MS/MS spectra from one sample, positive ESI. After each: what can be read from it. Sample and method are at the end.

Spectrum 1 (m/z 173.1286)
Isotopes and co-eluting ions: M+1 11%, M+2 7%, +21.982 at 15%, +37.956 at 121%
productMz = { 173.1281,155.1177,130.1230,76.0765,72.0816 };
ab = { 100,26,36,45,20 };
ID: The ion is C8H17N2O2+. Confidence 0.95. Retention time: 4.9 min.
Annotated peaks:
  173.1281 C8H17N2O2+ precursor
  155.1177 C8H15N2O+ (H2O lost)
  130.1230 C7H16NO+ (HNCO lost)
  76.0765 C3H10NO+ (C5H7NO lost)
  72.0816 C4H10N+

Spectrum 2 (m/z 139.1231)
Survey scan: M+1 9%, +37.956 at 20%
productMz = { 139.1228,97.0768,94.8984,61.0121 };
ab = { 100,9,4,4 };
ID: The ion is C8H15N2+. Confidence 0.96. Retention time: 4.9 min.
Annotated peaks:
  139.1228 C8H15N2+ precursor
  97.0768 C5H9N2+ (C3H6 lost)
Structure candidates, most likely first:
  3,5-dimethyl-1-(propan-2-yl)-1H-pyrazole, Cc1cc(C)n(C(C)C)n1 as [M+H]+ (0.15)
  1,2-dimethyl-3-propylimidazol-1-ium, CCCn1cc[n+](C)c1C as [M]+ (0.04)
  something else (0.81)

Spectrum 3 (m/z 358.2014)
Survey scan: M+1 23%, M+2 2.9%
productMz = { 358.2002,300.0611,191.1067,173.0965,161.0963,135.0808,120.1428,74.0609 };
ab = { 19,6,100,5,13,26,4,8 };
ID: The ion is C21H28NO4+. Class: Benzene and substituted derivatives. Confidence 1.00. Retention time: 4.7 min.
Annotated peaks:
  358.2002 C21H28NO4+ precursor
  191.1067 C12H15O2+
  173.0965 C12H13O+
  161.0963 C11H13O+
  135.0808 C9H11O+

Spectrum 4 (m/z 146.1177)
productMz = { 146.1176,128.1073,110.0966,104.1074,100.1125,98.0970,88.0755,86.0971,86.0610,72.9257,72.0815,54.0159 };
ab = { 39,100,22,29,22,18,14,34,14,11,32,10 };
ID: The ion is C7H16NO2+. Confidence 1.00. Retention time: 4.9 min.
Annotated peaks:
  146.1176 C7H16NO2+ precursor
  128.1073 C7H14NO+ (H2O lost)
  110.0966 C7H12N+ (2 H2O lost)
  104.1074 C5H14NO+ (C2H2O lost)
  100.1125 C6H14N+ (CH2O2 lost)
  98.0970 C6H12N+ (CH4O2 lost)
  88.0755 C4H10NO+ (C3H6O lost)
  86.0971 C5H12N+ (C2H4O2 lost)
  86.0610 C4H8NO+ (C3H8O lost)
  72.0815 C4H10N+ (C3H6O2 lost)

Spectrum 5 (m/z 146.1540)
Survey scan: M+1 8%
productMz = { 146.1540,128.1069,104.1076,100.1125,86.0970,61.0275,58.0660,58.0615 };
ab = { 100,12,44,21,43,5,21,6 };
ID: Likely formula C8H19NO ([M+H]+, ion C8H20NO+). Class: Organonitrogen compounds. Confidence 0.87. Retention time: 4.7 min.
Annotated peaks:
  146.1540 C8H20NO+ precursor
  104.1076 C5H14NO+ (C3H6 lost)
  100.1125 C6H14N+ (C2H6O lost)
  86.0970 C5H12N+ (C3H8O lost)
  58.0660 C3H8N+ (C5H12O lost)
Structure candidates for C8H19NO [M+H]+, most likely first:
  N-ethyl-N-propylpropan-1-amine oxide, CCC[N+]([O-])(CC)CCC (0.31)
  CCCC[N+](C)([O-])CCC (in silico) (0.06)
  something else (0.63)

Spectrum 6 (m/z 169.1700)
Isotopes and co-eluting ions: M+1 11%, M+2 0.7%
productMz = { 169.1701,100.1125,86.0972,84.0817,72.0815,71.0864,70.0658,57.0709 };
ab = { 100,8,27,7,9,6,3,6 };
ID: The ion is C10H21N2+. Confidence 0.99. Retention time: 4.7 min.
Annotated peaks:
  169.1701 C10H21N2+ precursor
  100.1125 C6H14N+ (C4H7N lost)
  86.0972 C5H12N+ (C5H9N lost)
  84.0817 C5H10N+ (C5H11N lost)
  72.0815 C4H10N+ (C6H11N lost)
  71.0864 C5H11+ (C5H10N2 lost)
  70.0658 C4H8N+ (C6H13N lost)
  57.0709 C4H9+

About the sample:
Source: Homo sapiens
Acquired on: Thermo Scientific Q Exactive Orbitrap
Treatment: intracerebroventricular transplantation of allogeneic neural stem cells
Material: cerebrospinal fluid
Clinical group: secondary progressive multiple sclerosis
Method: lipidomics positive mode
Time: 12 months after transplantation
Run details: time group: FU12
Dataset: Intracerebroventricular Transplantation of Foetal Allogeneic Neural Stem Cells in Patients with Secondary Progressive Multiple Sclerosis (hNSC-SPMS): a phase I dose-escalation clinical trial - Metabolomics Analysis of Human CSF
